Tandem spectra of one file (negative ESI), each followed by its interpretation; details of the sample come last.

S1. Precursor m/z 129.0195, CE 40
85.030	999	C4H5O2- loss of CO2
111.046	55
129.020	138	C5H5O4- precursor
Interpretation: Ion C5H5O4-, likely [M-H]- of C5H6O4; structure open. Estimated probability 0.99. RT = 5.1 min.
Ranked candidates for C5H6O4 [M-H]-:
  Itaconic acid, C=C(CC(=O)O)C(=O)O: 20%
  3-hydroxy-4-oxopent-2-enoic acid, CC(=O)C(O)=CC(=O)O: 4%
  other: 76%

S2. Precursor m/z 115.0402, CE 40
71.014	999	C3H3O2- loss of C2H4O
71.050	27
Interpretation: The ion is C5H7O3-. Estimated probability 0.99. RT = 5.2 min

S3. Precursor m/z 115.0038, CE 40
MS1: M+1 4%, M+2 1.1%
71.014	999	C3H3O2- loss of CO2
115.004	133	C4H3O4- precursor
Interpretation: Ion C4H3O4-, likely [M-H]- of C4H4O4; structure open. Estimated probability 0.90. RT = 5.2 min.
Ranked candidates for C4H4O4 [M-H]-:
  Fumaric acid, O=C(O)C=CC(=O)O: 22%
  3-hydroxy-4-oxobut-2-enoic acid, O=CC(O)=CC(=O)O: 6%
  2-methyl-3-oxooxirane-2-carboxylic acid, CC1(C(=O)O)OC1=O: 3%
  other: 69%

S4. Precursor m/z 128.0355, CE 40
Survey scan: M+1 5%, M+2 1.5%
53.920	14
61.002	16
82.030	19	C4H4NO- loss of CH2O2
85.030	101	C4H5O2- loss of HNCO
122.165	14
128.036	999	C5H6NO3- precursor
Interpretation: The ion is C5H6NO3-. Estimated probability 1.00. RT = 5.2 min

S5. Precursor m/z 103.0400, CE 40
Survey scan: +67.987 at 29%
57.034	281	C3H5O- loss of CH2O2
59.014	999	C2H3O2- loss of C2H4O
72.023	147
73.030	757	C3H5O2- loss of CH2O
82.867	138
99.995	154
103.040	720	C4H7O3- precursor
Interpretation: The ion is C4H7O3-. Estimated probability 1.00. RT = 5.3 min

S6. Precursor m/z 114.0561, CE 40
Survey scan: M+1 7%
66.035	24
71.014	922	C3H3O2- loss of C2H5N
87.009	38
114.056	999	C5H8NO2- precursor
Interpretation: Ion C5H8NO2-, likely [M-H]- of C5H9NO2; structure open. Estimated probability 0.99. RT = 5.3 min.
Ranked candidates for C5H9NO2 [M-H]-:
  3-aminocyclobutane-1-carboxylic acid, NC1CC(C(=O)O)C1: 12%
  4-methylazetidine-2-carboxylic acid, CC1CC(C(=O)O)N1: 5%
  1-methylazetidine-2-carboxylic acid, CN1CCC1C(=O)O: 4%
  2-aminocyclobutane-1-carboxylic acid, NC1CCC1C(=O)O: 4%
  other: 75%

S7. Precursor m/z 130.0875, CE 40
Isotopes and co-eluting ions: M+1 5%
85.066	19	C5H9O- loss of CH3NO
88.041	24	C3H6NO2- loss of C3H6
88.945	14
98.103	15
130.088	999	C6H12NO2- precursor
Interpretation: The ion is C6H12NO2-. Estimated probability 0.98. RT = 5.3 min

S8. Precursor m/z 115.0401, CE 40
71.014	999	C3H3O2- loss of C2H4O
71.050	66	C4H7O- loss of CO2
115.040	68	C5H7O3- precursor
Interpretation: The ion is C5H7O3-. Estimated probability 1.00. RT = 5.4 min

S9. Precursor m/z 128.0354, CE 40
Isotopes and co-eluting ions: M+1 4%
77.078	13
82.030	22	C4H4NO- loss of CH2O2
85.030	131	C4H5O2- loss of HNCO
108.138	14
110.025	17	C5H4NO2- loss of H2O
128.036	999	C5H6NO3- precursor
Interpretation: The ion is C5H6NO3-. Estimated probability 1.00. RT = 5.4 min

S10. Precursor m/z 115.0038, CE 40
71.014	999	C3H3O2- loss of CO2
71.050	94
99.926	25
115.004	140	C4H3O4- precursor
Interpretation: Ion C4H3O4-, likely [M-H]- of C4H4O4; structure open. Estimated probability 0.97. RT = 5.4 min.
Ranked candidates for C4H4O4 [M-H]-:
  Fumaric acid, O=C(O)C=CC(=O)O: 16%
  3-hydroxy-4-oxobut-2-enoic acid, O=CC(O)=CC(=O)O: 7%
  2-oxooxetane-3-carboxylic acid, O=C(O)C1COC1=O: 3%
  other: 74%

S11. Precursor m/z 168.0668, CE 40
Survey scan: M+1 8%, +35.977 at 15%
78.919	132
107.038	32
108.046	108	C6H6NO- loss of C2H4O2
121.053	73
122.061	585	C7H8NO- loss of CH2O2
125.097	46
132.868	157
135.033	33
138.056	216	C7H8NO2- loss of CH2O
150.056	999	C8H8NO2- loss of H2O
166.051	270
168.067	168	C8H10NO3- precursor
Interpretation: C8H11NO3, seen as [M-H]-. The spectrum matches pyridoxine, Cc1ncc(CO)c(CO)c1O (MSI level 2). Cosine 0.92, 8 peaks. RT = 5.4 min

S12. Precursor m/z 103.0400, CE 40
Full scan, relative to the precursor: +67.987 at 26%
57.034	405	C3H5O- loss of CH2O2
59.014	999	C2H3O2- loss of C2H4O
73.030	766	C3H5O2- loss of CH2O
82.940	148
90.949	144
98.873	142
103.040	952	C4H7O3- precursor
Interpretation: The ion is C4H7O3-. Estimated probability 1.00. RT = 5.5 min

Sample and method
Sample origin: Mus musculus
MS platform: Thermo Q Exactive Plus Orbitrap
Preparation in this study: BMDMs extracted with cold 80:20 methanol/water; HILIC XBridge Amide column, pH 9 ammonium acetate/hydroxide and acetonitrile gradient; Q Exactive, positive/negative polarity switching, data-dependent MS2.
Genotype: ApoE knockout
Material: bone marrow-derived macrophages
Treatment: untreated
This injection: chromatography: HILIC; XBridge Amide (100 x 4.6mm, 3.5um)
Study: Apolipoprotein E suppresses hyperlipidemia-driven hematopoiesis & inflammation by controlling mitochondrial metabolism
